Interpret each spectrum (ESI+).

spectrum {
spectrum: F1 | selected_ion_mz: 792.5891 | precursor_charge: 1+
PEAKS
792.586(100%) <C46H83NO7P+ (precursor)>;
184.073(31%) <C5H15NO4P+>;
607.556(20%);
790.045(6%);
606.553(5%);
605.549(3%) <C39H73O4+>;
125.000(3%) <C2H6O4P+>;
184.963(2%);
482.360(2%) <C24H53NO6P+>;
651.525(1%);
734.568(1%);
184.850(1%);
86.098(1%);
185.168(1%);
185.069(1%)
}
Level 3: PC O-38:6 | C46H82NO7P | [M+H]+. RT = 388 s

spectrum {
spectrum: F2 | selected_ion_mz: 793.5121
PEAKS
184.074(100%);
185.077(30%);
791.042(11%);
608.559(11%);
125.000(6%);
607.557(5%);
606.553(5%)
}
No annotation. RT = 388 s

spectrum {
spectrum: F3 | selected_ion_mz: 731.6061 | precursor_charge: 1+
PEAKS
731.601(100%) <C41H84N2O6P+ (precursor)>;
184.074(79%) <C5H15NO4P+>;
713.593(11%);
125.001(6%) <C2H6O4P+>;
729.251(6%);
86.098(3%)
}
Fragments are those of a sphingomyelin. Mass fits SM 36:1;O2, C41H83N2O6P, as [M+H]+. RT = 390 s

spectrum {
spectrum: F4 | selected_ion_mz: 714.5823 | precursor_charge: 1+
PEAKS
696.575(100%) <C41H78NO7+ loss of H2O>;
534.518(52%) <C39H66+•>;
264.267(31%);
516.513(14%) <C35H66NO+>;
714.573(13%);
599.499(9%);
696.609(9%);
552.527(9%);
282.284(7%);
250.249(6%);
252.271(6%);
377.269(5%) <C23H37O4+>;
516.533(5%);
270.279(4%);
552.555(4%);
326.277(3%);
573.523(3%);
338.279(3%);
518.539(3%)
}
[M+H]+ of HexCer 18:1;O2/17:0, C41H79NO8 (rule-based lipid annotation). RT = 393 s

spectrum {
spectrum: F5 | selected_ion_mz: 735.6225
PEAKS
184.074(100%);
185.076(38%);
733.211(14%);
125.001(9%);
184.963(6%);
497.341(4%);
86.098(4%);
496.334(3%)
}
No annotation. RT = 393 s

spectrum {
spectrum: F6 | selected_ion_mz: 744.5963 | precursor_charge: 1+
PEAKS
726.586(100%) <C42H80NO8+ loss of H2O>;
744.590(86%);
564.534(54%) <C36H70NO3+>;
546.523(47%) <C36H68NO2+>;
264.269(28%) <C18H34N+>;
184.074(22%);
534.524(10%) <C35H68NO2+>;
548.538(6%);
252.268(5%) <C17H34N+>;
582.547(5%);
603.524(4%);
282.279(4%) <C18H36NO+>
}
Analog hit: HexCer 35:1;O2 | [M+H]+ | delta +30.0106 | +CH2O. That gives C42H81NO9 ([M+H]+). The scaffold is a hypothesis. RT = 398 s

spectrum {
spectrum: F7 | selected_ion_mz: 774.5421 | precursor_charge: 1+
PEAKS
774.541(100%) <C45H77NO7P+ (precursor)>;
385.274(56%);
390.276(26%) <C20H41NO4P+>;
633.522(17%);
339.289(10%) <C21H39O3+>;
508.282(4%) <C27H43NO6P+>;
756.531(2%);
338.305(2%);
292.299(2%)
}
C45H77NO7P+; most likely C45H76NO7P as [M+H]+. No structure assigned. Class: Glycerophospholipids. (p = 0.99). RT = 405 s

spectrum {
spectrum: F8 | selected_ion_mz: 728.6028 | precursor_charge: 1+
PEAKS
710.591(100%) <C42H80NO7+ loss of H2O>;
548.539(71%) <C36H70NO2+>;
264.269(36%) <C18H34N+>;
728.599(27%) <C42H82NO8+ (precursor)>;
530.529(26%) <C36H68NO+>;
566.551(11%) <C36H72NO3+>;
282.280(7%) <C18H36NO+>;
532.546(6%) <C36H70NO+>;
252.269(6%) <C17H34N+>;
518.529(5%) <C35H68NO+>
}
Level 3: HexCer 18:1;O2/18:0 | C42H81NO8 | [M+H]+. RT = 408 s

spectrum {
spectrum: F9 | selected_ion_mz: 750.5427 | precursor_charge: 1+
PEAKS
750.540(100%) <C43H77NO7P+ (precursor)>;
361.274(81%) <C23H37O3+>;
390.277(58%);
609.522(41%);
387.290(18%) <C25H39O3+>;
484.282(9%) <C25H43NO6P+>;
364.261(7%) <C18H39NO4P+>;
732.531(6%) <C43H75NO6P+ loss of H2O>;
203.180(5%) <C15H23+>;
292.301(4%) <C20H38N+>;
269.228(4%) <C20H29+>;
464.313(3%)
}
C43H77NO7P+; most likely C43H76NO7P as [M+H]+. No structure assigned. Class: Glycerophospholipids. (p = 0.99). RT = 408 s

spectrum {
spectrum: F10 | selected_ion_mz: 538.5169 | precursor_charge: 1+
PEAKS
264.270(100%) <C18H34N+>;
520.509(94%) <C34H66NO2+ loss of H2O>;
282.279(15%) <C18H36NO+>;
538.520(13%) <C34H68NO3+ (precursor)>;
502.497(11%) <C34H64NO+ loss of 2 H2O>;
252.269(10%) <C17H34N+>;
490.500(3%)
}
Cer 18:1;O2/16:0, C34H67NO3, [M+H]+; ceramide by its class-specific fragments. RT = 413 s

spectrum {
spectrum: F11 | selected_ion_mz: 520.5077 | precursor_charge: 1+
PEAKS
264.270(100%) <C18H34N+>;
520.509(93%) <C34H66NO2+ (precursor)>;
252.267(13%);
282.278(12%) <C18H36NO+>;
502.498(11%) <C34H64NO+ loss of H2O>
}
Composition C34H66NO2+; not identified further. Class: Sphingolipids. (p = 1.00). RT = 415 s

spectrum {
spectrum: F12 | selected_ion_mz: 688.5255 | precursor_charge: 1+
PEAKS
688.525(100%) <C38H75NO7P+ (precursor)>;
311.258(28%) <C19H35O3+>;
325.273(20%) <C20H37O3+>;
378.280(15%);
364.262(14%);
547.510(11%) <C36H67O3+>;
313.272(10%);
299.257(9%) <C18H35O3+>;
376.260(7%) <C19H39NO4P+>;
390.279(6%) <C20H41NO4P+>;
448.278(4%);
547.489(3%);
135.116(3%);
281.059(2%);
233.227(2%) <C17H29+>;
671.399(2%);
392.285(2%);
355.068(2%);
434.257(2%);
293.283(2%) <C20H37O+>;
671.426(1%);
670.519(1%) <C38H73NO6P+ loss of H2O>
}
C38H75NO7P+; most likely C38H74NO7P as [M+H]+. No structure assigned. Class: Glycerophospholipids. (p = 0.97). RT = 416 s

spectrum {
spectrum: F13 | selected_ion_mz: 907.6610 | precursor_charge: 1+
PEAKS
792.669(100%);
890.634(44%);
810.680(31%) <C48H92NO8+ loss of H3NO3S>;
849.623(28%) <C45H89N2O10S+ loss of C3H6O>;
630.617(23%) <C42H80NO2+>;
264.265(8%);
612.610(8%);
809.670(7%);
629.613(7%);
907.651(7%);
847.489(6%);
872.611(6%);
647.605(5%);
262.256(4%);
890.578(4%);
648.630(4%);
612.594(3%)
}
C48H95N2O11S+; most likely C48H91NO11S as [M+NH4]+. No structure assigned. Class: Sphingolipids. (p = 0.95). RT = 417 s

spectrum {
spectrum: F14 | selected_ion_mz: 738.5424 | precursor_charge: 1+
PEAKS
738.540(100%) <C42H77NO7P+ (precursor)>;
361.274(30%) <C23H37O3+>;
378.277(17%) <C19H41NO4P+>;
597.525(13%) <C40H69O3+>;
550.556(4%) <C36H72NO2+>;
484.280(3%) <C25H43NO6P+>;
720.526(2%);
347.255(2%);
293.282(2%);
269.232(1%);
203.179(1%);
623.500(1%);
280.301(1%);
452.311(1%)
}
C42H77NO7P+; most likely C42H76NO7P as [M+H]+. No structure assigned. Class: Glycerophospholipids. (p = 0.98). RT = 424 s

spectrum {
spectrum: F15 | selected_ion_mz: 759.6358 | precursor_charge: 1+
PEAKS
759.634(100%) <C43H88N2O6P+ (precursor)>;
184.074(69%) <C5H15NO4P+>;
741.625(10%) <C43H86N2O5P+ loss of H2O>;
757.204(6%);
125.001(4%) <C2H6O4P+>
}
[M+H]+ of SM 38:1;O2, C43H87N2O6P (rule-based lipid annotation). Sum composition; the individual chains are not resolved. RT = 426 s

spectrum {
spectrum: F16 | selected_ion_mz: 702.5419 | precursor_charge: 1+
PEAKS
339.290(100%) <C21H39O3+>;
364.262(66%);
313.275(60%) <C19H37O3+>;
702.541(59%) <C39H77NO7P+ (precursor)>;
561.524(57%) <C37H69O3+>;
390.278(37%) <C20H41NO4P+>;
462.299(11%) <C23H45NO6P+>;
684.530(9%) <C39H75NO6P+ loss of H2O>;
279.270(8%) <C19H35O+>;
266.285(6%) <C18H36N+>;
436.283(5%) <C21H43NO6P+>;
265.254(4%);
438.298(3%);
700.287(3%)
}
C39H77NO7P+; most likely C39H76NO7P as [M+H]+. No structure assigned. Class: Glycerophospholipids. (p = 1.00). RT = 428 s

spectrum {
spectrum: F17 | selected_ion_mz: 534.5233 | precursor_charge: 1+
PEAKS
534.524(100%) <C35H68NO2+ (precursor)>;
264.269(99%) <C18H34N+>;
282.280(15%) <C18H36NO+>;
252.268(10%) <C17H34N+>;
516.516(10%) <C35H66NO+ loss of H2O>;
504.513(3%)
}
Composition C35H68NO2+; not identified further. Class: Sphingolipids. (p = 1.00). RT = 431 s

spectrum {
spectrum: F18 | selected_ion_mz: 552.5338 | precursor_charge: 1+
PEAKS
264.268(100%) <C18H34N+>;
534.522(91%) <C35H68NO2+ loss of H2O>;
282.279(20%) <C18H36NO+>;
552.533(20%) <C35H70NO3+ (precursor)>;
516.511(17%);
252.269(13%) <C17H34N+>;
504.511(6%)
}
Fragments are those of a ceramide. Mass fits Cer 18:1;O2/17:0, C35H69NO3, as [M+H]+. RT = 431 s

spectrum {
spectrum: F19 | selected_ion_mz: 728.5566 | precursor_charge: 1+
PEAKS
390.276(100%) <C20H41NO4P+>;
339.289(93%) <C21H39O3+>;
587.537(72%) <C39H71O3+>;
728.554(54%) <C41H79NO7P+ (precursor)>;
462.297(21%) <C23H45NO6P+>;
710.545(12%);
292.301(10%) <C20H38N+>;
305.284(9%) <C21H37O+>;
464.312(7%) <C23H47NO6P+>;
265.253(7%) <C18H33O+>;
726.222(5%);
308.295(5%) <C20H38NO+>;
247.242(4%);
135.118(3%) <C10H15+>;
338.208(3%);
569.527(3%);
446.301(3%)
}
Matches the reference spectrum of PE O-36:3: C41H78NO7P, ion [M+H]+. Only the total of carbons and double bonds is known. Class: ether phosphatidylethanolamine. RT = 433 s

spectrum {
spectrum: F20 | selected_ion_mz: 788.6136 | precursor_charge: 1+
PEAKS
788.609(100%) <C44H87NO8P+ (precursor)>;
184.074(29%) <C5H15NO4P+>;
786.083(6%);
125.001(2%);
524.370(2%) <C26H55NO7P+>;
184.963(2%);
86.099(1%);
184.851(1%);
185.069(1%);
605.547(1%);
504.344(1%);
185.169(1%)
}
[M+H]+ of PC 36:1, C44H86NO8P (rule-based lipid annotation). RT = 434 s

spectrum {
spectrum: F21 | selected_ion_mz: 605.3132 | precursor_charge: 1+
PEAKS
605.316(100%) <C33H51O6P2+ (precursor)>;
279.115(21%) <C15H20O3P+>;
335.177(15%);
271.207(8%) <C19H27O+>;
223.052(7%) <C11H12O3P+>;
549.252(4%);
297.126(3%);
215.144(3%) <C15H19O+>;
493.189(3%);
343.086(3%);
241.065(2%);
361.098(2%);
243.174(2%) <C17H23O+>;
417.160(1%);
213.165(1%) <C16H21+>;
437.129(1%);
147.117(1%);
159.080(1%) <C11H11O+>;
399.147(1%);
305.032(1%);
225.067(1%);
287.023(1%)
}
Level 3: C33H50O6P2 | [M+H]+ | Bis (2,4-di-tert-butylphenyl) pentaerythritol diphosphite or isomer | CC(C)(C)c1ccc(OP2OCC3(CO2)COP(Oc2ccc(C(C)(C)C)cc2C(C)(C)C)OC3)c(C(C)(C)C)c1. RT = 441 s

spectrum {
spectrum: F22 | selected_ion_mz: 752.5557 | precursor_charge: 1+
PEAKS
752.556(100%) <C43H79NO7P+ (precursor)>;
361.274(59%) <C23H37O3+>;
392.292(38%) <C20H43NO4P+>;
611.539(24%) <C41H71O3+>;
484.281(5%) <C25H43NO6P+>;
294.316(3%) <C20H40N+>;
307.299(3%) <C21H39O+>;
734.545(3%);
203.180(2%) <C15H23+>;
269.226(2%)
}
[M+H]+ of PE O-38:5, C43H78NO7P. (p = 0.99). RT = 441 s

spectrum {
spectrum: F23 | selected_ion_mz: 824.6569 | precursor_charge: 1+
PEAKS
806.648(100%) <C48H88NO8+ loss of H2O>;
644.597(47%);
626.586(42%) <C42H76NO2+>;
824.658(29%) <C48H90NO9+ (precursor)>;
264.269(14%) <C18H34N+>;
614.586(8%) <C41H76NO2+>;
628.602(6%);
662.605(6%) <C42H80NO4+>
}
C48H90NO9+; most likely C48H89NO9 as [M+H]+. No structure assigned. Class: Sphingolipids. (p = 0.99). RT = 442 s

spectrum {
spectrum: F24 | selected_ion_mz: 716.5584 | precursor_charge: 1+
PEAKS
716.556(100%) <C40H79NO7P+ (precursor)>;
339.289(86%) <C21H39O3+>;
378.276(38%) <C19H41NO4P+>;
575.538(25%) <C38H71O3+>;
462.296(5%);
325.274(4%) <C20H37O3+>;
293.283(4%) <C20H37O+>;
280.299(4%) <C19H38N+>;
698.546(3%)
}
C40H79NO7P+; most likely C40H78NO7P as [M+H]+. No structure assigned. Class: Glycerophospholipids. (p = 1.00). RT = 444 s

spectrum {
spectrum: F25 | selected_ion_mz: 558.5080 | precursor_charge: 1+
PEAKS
523.469(100%);
313.275(39%) <C19H37O3+>;
285.245(38%) <C17H33O3+>;
264.270(9%) <C18H34N+>;
558.513(7%) <C33H68NO5+ (precursor)>;
541.431(5%);
541.483(3%)
}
diacylglycerol; DG 14:0_16:0; C33H64O5; [M+NH4]+. RT = 446 s

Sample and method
Method: positive ion mode
Run type: pooled QC
Title: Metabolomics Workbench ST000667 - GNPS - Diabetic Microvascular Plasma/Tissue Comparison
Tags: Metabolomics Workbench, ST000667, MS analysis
